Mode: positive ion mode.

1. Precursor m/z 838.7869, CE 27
[81.070,5] [C6H9+]
[83.085,4] [C6H11+]
[95.085,10] [C7H11+]
[97.101,5] [C7H13+]
[109.101,7] [C8H13+]
[123.116,4] [C9H15+]
[239.235,7] [C16H31O+]
[537.484,26] [C34H65O4+]
[538.487,4]
[539.490,4]
[551.500,46] [C35H67O4+]
[564.504,4]
[565.515,100] [C36H69O4+]
[579.530,21] [C37H71O4+]
Annotation: Ion C52H104NO6+, likely [M+NH4]+ of C52H100O6; structure open. Likely class: Glycerolipids. (p = 1.00). Elutes at 15.3 min.

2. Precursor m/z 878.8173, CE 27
[81.070,6] [C6H9+]
[83.085,5] [C6H11+]
[95.085,12] [C7H11+]
[97.101,7] [C7H13+]
[109.101,8] [C8H13+]
[123.116,5] [C9H15+]
[135.116,4]
[239.235,5] [C16H31O+]
[265.251,10] [C18H33O+]
[577.515,100] [C37H69O4+]
[578.519,9]
[579.530,82] [C37H71O4+]
[604.534,5]
[605.546,94] [C39H73O4+]
Annotation: Ion C55H108NO6+, likely [M+NH4]+ of C55H104O6; structure open. Likely class: Glycerolipids. (p = 0.99). Elutes at 15.5 min.

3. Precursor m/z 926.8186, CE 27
[81.070,11] [C6H9+]
[95.085,14] [C7H11+]
[97.101,5] [C7H13+]
[109.101,9] [C8H13+]
[121.101,7] [C9H13+]
[123.116,6] [C9H15+]
[135.116,5] [C10H15+]
[263.235,10] [C18H31O+]
[293.282,5] [C20H37O+]
[599.500,51] [C39H67O4+]
[601.516,15] [C39H69O4+]
[627.531,14] [C41H71O4+]
[629.546,100] [C41H73O4+]
[631.562,6] [C41H75O4+]
Annotation: Ion C59H108NO6+, likely [M+NH4]+ of C59H104O6; structure open. Likely class: Glycerolipids. (p = 1.00). Elutes at 15.0 min.

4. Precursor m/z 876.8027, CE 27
[81.069,5] [C6H9+]
[83.085,4]
[95.085,8] [C7H11+]
[97.101,4]
[109.101,5] [C8H13+]
[121.101,3]
[123.116,3]
[135.116,3]
[239.235,4] [C16H31O+]
[265.251,9] [C18H33O+]
[575.500,15] [C37H67O4+]
[577.515,100] [C37H69O4+]
[579.531,13] [C37H71O4+]
[603.531,61] [C39H71O4+]
Annotation: Ion C55H106NO6+, likely [M+NH4]+ of C55H102O6; structure open. Likely class: Glycerolipids. (p = 0.97). Elutes at 15.3 min.

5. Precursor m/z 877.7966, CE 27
[81.070,16] [C6H9+]
[83.085,10] [C6H11+]
[95.085,23] [C7H11+]
[109.101,15] [C8H13+]
[123.116,10] [C9H15+]
[575.500,11]
[576.504,44]
[577.508,89] [C32H69N2O6+]
[578.514,100] [C36H68NO4+]
[579.522,89]
[580.525,67] [C36H70NO4+]
[602.519,39]
[603.522,79] [C34H71N2O6+]
[604.525,68] [C38H70NO4+]
Annotation: Composition C54H105N2O6+; not identified further. This ion alone may not settle the call. (p = 0.93). Elutes at 14.8 min.

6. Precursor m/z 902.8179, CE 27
[81.070,6] [C6H9+]
[83.085,4]
[95.085,9] [C7H11+]
[97.101,5] [C7H13+]
[109.101,6] [C8H13+]
[121.101,4] [C9H13+]
[123.116,3]
[135.116,5] [C10H15+]
[263.235,3]
[265.251,10] [C18H33O+]
[339.287,3]
[601.517,35] [C39H69O4+]
[603.532,100] [C39H71O4+]
[605.547,36] [C39H73O4+]
Annotation: Ion C57H108NO6+, likely [M+NH4]+ of C57H104O6; structure open. Likely class: Glycerolipids. (p = 0.99). Elutes at 15.3 min.

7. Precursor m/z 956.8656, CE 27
[81.070,11] [C6H9+]
[95.085,17] [C7H11+]
[109.101,11] [C8H13+]
[121.101,8] [C9H13+]
[123.116,8] [C9H15+]
[135.116,7] [C10H15+]
[263.235,10] [C18H31O+]
[265.251,9] [C18H33O+]
[321.313,10] [C22H41O+]
[599.499,12] [C39H67O4+]
[601.515,78] [C39H69O4+]
[629.546,16] [C41H73O4+]
[657.578,70] [C43H77O4+]
[659.593,100] [C43H79O4+]
Annotation: Ion C61H114NO6+, likely [M+NH4]+ of C61H110O6; structure open. Likely class: Glycerolipids. (p = 0.96). Elutes at 15.4 min.

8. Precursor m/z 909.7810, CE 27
[95.085,1] [C7H11+]
[101.085,3]
[101.089,1]
[265.251,1]
[603.530,5]
[605.545,8]
[606.544,1]
[607.549,2]
[608.553,2]
[609.558,1]
[625.513,9] [C39H70NaO4+]
[626.516,1]
[627.528,15]
[909.781,100] [C57H106NaO6+ (precursor)]
Annotation: Ion C57H106NaO6+, likely [M+Na]+ of C57H106O6; structure open. Likely class: Glycerolipids. (p = 0.92). Elutes at 15.3 min.

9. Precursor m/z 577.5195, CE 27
[81.069,14] [C6H9+]
[83.085,12] [C6H11+]
[85.101,6] [C6H13+]
[89.059,5]
[95.085,24] [C7H11+]
[97.101,11] [C7H13+]
[109.101,16] [C8H13+]
[111.116,4] [C8H15+]
[121.101,8] [C9H13+]
[123.116,9] [C9H15+]
[135.116,8] [C10H15+]
[239.235,8] [C16H31O+]
[265.251,10] [C18H33O+]
[577.515,100] [C37H69O4+ (precursor)]
Annotation: Ion C37H69O4+, likely [M+H-H2O]+ of C37H70O5; structure open. Likely class: Glycerolipids. (p = 0.97). Elutes at 15.3 min.

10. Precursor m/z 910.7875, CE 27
[80.049,7]
[81.070,17] [C6H9+]
[93.069,7] [C7H9+]
[95.085,19] [C7H11+]
[109.101,14] [C8H13+]
[121.100,9] [C9H13+]
[149.131,6] [C11H17+]
[161.131,6] [C12H17+]
[263.235,13] [C18H31O+]
[597.484,13] [C39H65O4+]
[599.500,55] [C39H67O4+]
[613.516,100] [C40H69O4+]
[615.530,11] [C40H71O4+]
[852.709,6] [C54H94NO6+ loss of C4H10]
Annotation: Ion C58H104NO6+, likely [M+NH4]+ of C58H100O6; structure open. Likely class: Glycerolipids. (p = 0.98). Elutes at 14.5 min.

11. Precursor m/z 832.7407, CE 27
[81.070,11] [C6H9+]
[95.085,16] [C7H11+]
[109.101,12] [C8H13+]
[121.101,11] [C9H13+]
[123.116,10] [C9H15+]
[313.272,28] [C19H37O3+]
[337.272,22] [C21H37O3+]
[533.453,22] [C34H61O4+]
[535.469,63] [C34H63O4+]
[559.469,30] [C36H63O4+]
[561.484,12] [C36H65O4+]
[573.485,10] [C37H65O4+]
[575.500,100] [C37H67O4+]
[601.516,19] [C39H69O4+]
Annotation: Ion C52H98NO6+, likely [M+NH4]+ of C52H94O6; structure open. Likely class: Glycerolipids. (p = 1.00). Elutes at 14.5 min.

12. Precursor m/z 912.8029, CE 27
[81.069,12] [C6H9+]
[83.085,4] [C6H11+]
[95.085,13] [C7H11+]
[109.101,8] [C8H13+]
[121.100,7] [C9H13+]
[123.116,6] [C9H15+]
[135.116,5] [C10H15+]
[149.132,4] [C11H17+]
[263.235,9] [C18H31O+]
[279.266,5] [C19H35O+]
[599.500,54] [C39H67O4+]
[601.515,10] [C39H69O4+]
[613.517,9] [C40H69O4+]
[615.531,100] [C40H71O4+]
Annotation: Ion C58H106NO6+, likely [M+NH4]+ of C58H102O6; structure open. Likely class: Glycerolipids. (p = 1.00). Elutes at 14.7 min.

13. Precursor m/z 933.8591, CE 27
[81.070,14] [C6H9+]
[95.085,23] [C7H11+]
[109.101,14] [C8H13+]
[602.519,34]
[603.523,62] [C34H71N2O6+]
[604.528,60] [C38H70NO4+]
[605.538,26] [C34H73N2O6+]
[606.541,19] [C38H72NO4+]
[631.559,12]
[632.565,48]
[633.570,95] [C36H77N2O6+]
[634.575,100] [C40H76NO4+]
[635.584,63]
[636.588,48] [C40H78NO4+]
Annotation: Composition C58H113N2O6+; not identified further. This ion alone may not settle the call. (p = 0.98). Elutes at 15.4 min.

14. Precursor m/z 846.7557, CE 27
[81.070,11] [C6H9+]
[95.085,17] [C7H11+]
[97.101,6] [C7H13+]
[109.101,11] [C8H13+]
[121.101,7] [C9H13+]
[123.116,8] [C9H15+]
[263.235,8] [C18H31O+]
[265.251,8] [C18H33O+]
[547.469,70] [C35H63O4+]
[549.484,100] [C35H65O4+]
[573.484,37] [C37H65O4+]
[575.500,32] [C37H67O4+]
[577.516,7] [C37H69O4+]
[601.515,62] [C39H69O4+]
Annotation: Ion C53H100NO6+, likely [M+NH4]+ of C53H96O6; structure open. Likely class: Glycerolipids. (p = 0.99). Elutes at 14.7 min.

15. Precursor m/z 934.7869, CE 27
[80.049,100] [C5H6N+]
[95.085,3]
[109.101,3]
[601.515,8]
[617.550,6]
[619.570,16]
[635.560,6]
Annotation: Composition C58H105NNaO6+; not identified further. This ion alone may not settle the call. (p = 0.93). Elutes at 14.7 min.

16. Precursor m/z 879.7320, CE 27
[95.085,2] [C7H11+]
[575.500,5]
[577.514,6]
[578.510,2]
[579.516,3] [C40H67O2+]
[580.522,3]
[581.529,2]
[597.482,9]
[599.497,10]
[601.516,5]
[604.525,2]
[605.528,2] [C40H70NaO2+]
[623.497,11] [C39H68NaO4+]
[879.735,100] [C55H100NaO6+ (precursor)]
Annotation: Ion C55H100NaO6+, likely [M+Na]+ of C55H100O6; structure open. Likely class: Glycerolipids. (p = 0.95). Elutes at 14.8 min.

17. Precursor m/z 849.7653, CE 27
[81.070,18] [C6H9+]
[95.085,28] [C7H11+]
[548.472,35]
[549.476,71] [C30H65N2O6+]
[550.484,95] [C34H64NO4+]
[551.491,100]
[552.494,75] [C34H66NO4+]
[575.491,29] [C32H67N2O6+]
[576.497,30] [C36H66NO4+]
[577.507,24] [C32H69N2O6+]
[578.510,23] [C36H68NO4+]
[602.519,26]
[603.522,63] [C34H71N2O6+]
[604.525,61] [C38H70NO4+]
Annotation: Composition C52H101N2O6+; not identified further. This ion alone may not settle the call. (p = 0.98). Elutes at 14.6 min.

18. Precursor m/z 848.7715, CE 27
[81.070,6] [C6H9+]
[83.085,4]
[95.085,9] [C7H11+]
[109.101,7] [C8H13+]
[123.116,4] [C9H15+]
[239.235,7] [C16H31O+]
[263.235,4] [C18H31O+]
[313.272,4]
[549.484,17] [C35H65O4+]
[551.500,52] [C35H67O4+]
[575.500,100] [C37H67O4+]
[577.516,6] [C37H69O4+]
[603.531,8] [C39H71O4+]
Annotation: Ion C53H102NO6+, likely [M+NH4]+ of C53H98O6; structure open. Likely class: Glycerolipids. (p = 0.99). Elutes at 15.0 min.

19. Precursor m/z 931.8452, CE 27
[81.069,21] [C6H9+]
[95.085,26] [C7H11+]
[109.101,14] [C8H13+]
[123.116,12] [C9H15+]
[600.504,20]
[601.508,46] [C34H69N2O6+]
[602.515,59] [C38H68NO4+]
[603.521,31]
[604.525,26] [C38H70NO4+]
[630.549,16]
[631.556,45]
[632.562,81] [C40H74NO4+]
[633.569,100] [C36H77N2O6+]
[634.573,92] [C40H76NO4+]
Annotation: Composition C58H111N2O6+; not identified further. This ion alone may not settle the call. (p = 0.98). Elutes at 15.3 min.

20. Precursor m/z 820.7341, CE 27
[81.070,11] [C6H9+]
[95.085,19] [C7H11+]
[97.101,6] [C7H13+]
[109.101,13] [C8H13+]
[123.116,9] [C9H15+]
[211.205,10] [C14H27O+]
[239.236,7] [C16H31O+]
[263.236,9] [C18H31O+]
[521.454,32] [C33H61O4+]
[523.469,93] [C33H63O4+]
[547.469,100] [C35H63O4+]
[549.485,13] [C35H65O4+]
[575.501,98] [C37H67O4+]
[603.532,9] [C39H71O4+]
Annotation: Ion C51H98NO6+, likely [M+NH4]+ of C51H94O6; structure open. Likely class: Glycerolipids. (p = 0.98). Elutes at 14.5 min.

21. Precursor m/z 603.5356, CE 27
[81.069,17] [C6H9+]
[83.085,12] [C6H11+]
[95.085,22] [C7H11+]
[97.101,14] [C7H13+]
[109.101,16] [C8H13+]
[111.116,5] [C8H15+]
[121.101,15] [C9H13+]
[123.116,8] [C9H15+]
[135.116,15] [C10H15+]
[149.132,7] [C11H17+]
[163.147,4] [C12H19+]
[247.240,6] [C18H31+]
[265.251,18] [C18H33O+]
[603.530,100] [C39H71O4+ (precursor)]
Annotation: Ion C39H71O4+, likely [M+H-H2O]+ of C39H72O5; structure open. Likely class: Glycerolipids. (p = 0.94). Elutes at 15.1 min.

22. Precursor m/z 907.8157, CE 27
[80.049,23] [C5H6N+]
[81.070,16] [C6H9+]
[83.085,17] [C6H11+]
[95.085,28] [C7H11+]
[97.101,17] [C7H13+]
[109.101,28] [C8H13+]
[590.518,29]
[591.532,59]
[592.536,100]
[594.550,23] [C37H72NO4+]
[602.519,36]
[608.529,33] [C37H70NO5+]
[619.525,20]
[620.529,47]
Annotation: Composition C55H107N2O7+; not identified further. This ion alone may not settle the call. (p = 0.93). Elutes at 14.5 min.

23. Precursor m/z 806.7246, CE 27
[81.069,12] [C6H9+]
[83.085,7] [C6H11+]
[95.085,19] [C7H11+]
[97.101,7] [C7H13+]
[109.101,14] [C8H13+]
[123.116,11] [C9H15+]
[263.235,11] [C18H31O+]
[507.438,17] [C32H59O4+]
[509.453,100] [C32H61O4+]
[533.453,48] [C34H61O4+]
[535.469,15] [C34H63O4+]
[547.469,55] [C35H63O4+]
[561.484,49] [C36H65O4+]
[575.500,50] [C37H67O4+]
Annotation: Ion formula probably C50H96NO6+. Elutes at 14.4 min.

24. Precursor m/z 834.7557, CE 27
[81.070,13] [C6H9+]
[95.085,21] [C7H11+]
[109.101,15] [C8H13+]
[123.116,10] [C9H15+]
[239.235,9] [C16H31O+]
[313.272,20] [C19H37O3+]
[339.287,16] [C21H39O3+]
[535.469,37] [C34H63O4+]
[537.484,93] [C34H65O4+]
[561.484,100] [C36H65O4+]
[563.500,10] [C36H67O4+]
[575.500,78] [C37H67O4+]
[577.515,63] [C37H69O4+]
[589.515,10] [C38H69O4+]
Annotation: Ion C52H100NO6+, likely [M+NH4]+ of C52H96O6; structure open. Likely class: Glycerolipids. (p = 0.95). Elutes at 14.8 min.

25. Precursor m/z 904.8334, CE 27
[81.070,5] [C6H9+]
[95.085,9] [C7H11+]
[97.101,5] [C7H13+]
[109.101,6] [C8H13+]
[121.101,4]
[135.116,4]
[265.251,10] [C18H33O+]
[575.500,10] [C37H67O4+]
[577.515,5] [C37H69O4+]
[603.531,68] [C39H71O4+]
[604.535,4]
[605.546,100] [C39H73O4+]
[607.562,16] [C39H75O4+]
[631.562,13] [C41H75O4+]
Annotation: Ion C57H110NO6+, likely [M+NH4]+ of C57H106O6; structure open. Likely class: Glycerolipids. (p = 0.97). Elutes at 15.5 min.

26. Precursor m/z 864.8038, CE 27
[81.070,8] [C6H9+]
[83.085,7] [C6H11+]
[95.085,16] [C7H11+]
[97.101,9] [C7H13+]
[109.101,11] [C8H13+]
[123.116,7] [C9H15+]
[239.236,6] [C16H31O+]
[265.251,11] [C18H33O+]
[563.500,26] [C36H67O4+]
[565.515,100] [C36H69O4+]
[577.515,96] [C37H69O4+]
[579.531,4] [C37H71O4+]
[591.531,97] [C38H71O4+]
[605.546,18] [C39H73O4+]
Annotation: Ion C54H106NO6+, likely [M+NH4]+ of C54H102O6; structure open. Likely class: Glycerolipids. (p = 0.99). Elutes at 15.4 min.

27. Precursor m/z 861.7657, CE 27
[81.070,17] [C6H9+]
[95.085,18] [C7H11+]
[96.088,8]
[109.101,11] [C8H13+]
[123.116,8] [C9H15+]
[264.239,9]
[561.483,13]
[562.487,56]
[563.491,100] [C31H67N2O6+]
[564.494,74] [C35H66NO4+]
[600.503,18]
[601.506,41] [C34H69N2O6+]
[602.510,39] [C38H68NO4+]
[604.525,6] [C38H70NO4+]
Annotation: Composition C53H101N2O6+; not identified further. This ion alone may not settle the call. (p = 0.96). Elutes at 14.5 min.

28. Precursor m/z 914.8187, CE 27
[81.070,10] [C6H9+]
[95.085,13] [C7H11+]
[97.101,5] [C7H13+]
[109.101,9] [C8H13+]
[121.101,5] [C9H13+]
[123.116,6] [C9H15+]
[135.116,5] [C10H15+]
[149.132,4] [C11H17+]
[245.225,4] [C18H29+]
[263.235,10] [C18H31O+]
[599.500,40] [C39H67O4+]
[601.515,31] [C39H69O4+]
[615.531,29] [C40H71O4+]
[617.547,100] [C40H73O4+]
Annotation: Ion C58H108NO6+, likely [M+NH4]+ of C58H104O6; structure open. Likely class: Glycerolipids. (p = 1.00). Elutes at 15.0 min.

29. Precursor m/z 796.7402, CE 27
[81.069,3]
[95.085,7] [C7H11+]
[97.101,3]
[109.101,6] [C8H13+]
[123.116,3]
[211.204,5] [C14H27O+]
[239.235,7] [C16H31O+]
[495.438,4]
[523.468,100] [C33H63O4+]
[537.484,6] [C34H65O4+]
[551.500,51] [C35H67O4+]
Annotation: Ion C49H98NO6+, likely [M+NH4]+ of C49H94O6; structure open. Likely class: Glycerolipids. (p = 1.00). Elutes at 14.9 min.

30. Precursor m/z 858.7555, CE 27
[81.070,11] [C6H9+]
[95.085,14] [C7H11+]
[109.101,10] [C8H13+]
[121.101,9] [C9H13+]
[123.116,8] [C9H15+]
[135.116,7] [C10H15+]
[205.194,5] [C15H25+]
[263.235,10] [C18H31O+]
[337.272,14] [C21H37O3+]
[339.287,16] [C21H39O3+]
[559.469,15] [C36H63O4+]
[561.484,100] [C36H65O4+]
[599.500,38] [C39H67O4+]
[601.516,52] [C39H69O4+]
Annotation: Ion C54H100NO6+, likely [M+NH4]+ of C54H96O6; structure open. Likely class: Glycerolipids. (p = 0.99). Elutes at 14.6 min.

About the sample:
Source: Helicoverpa armigera
Mass spectrometer: Thermo Fusion Tribrid Orbitrap
Time: mid response (12-24 h)
Medium: artificial diet
Treatment: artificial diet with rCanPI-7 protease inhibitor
Method: positive mode
Material: whole larvae
Sample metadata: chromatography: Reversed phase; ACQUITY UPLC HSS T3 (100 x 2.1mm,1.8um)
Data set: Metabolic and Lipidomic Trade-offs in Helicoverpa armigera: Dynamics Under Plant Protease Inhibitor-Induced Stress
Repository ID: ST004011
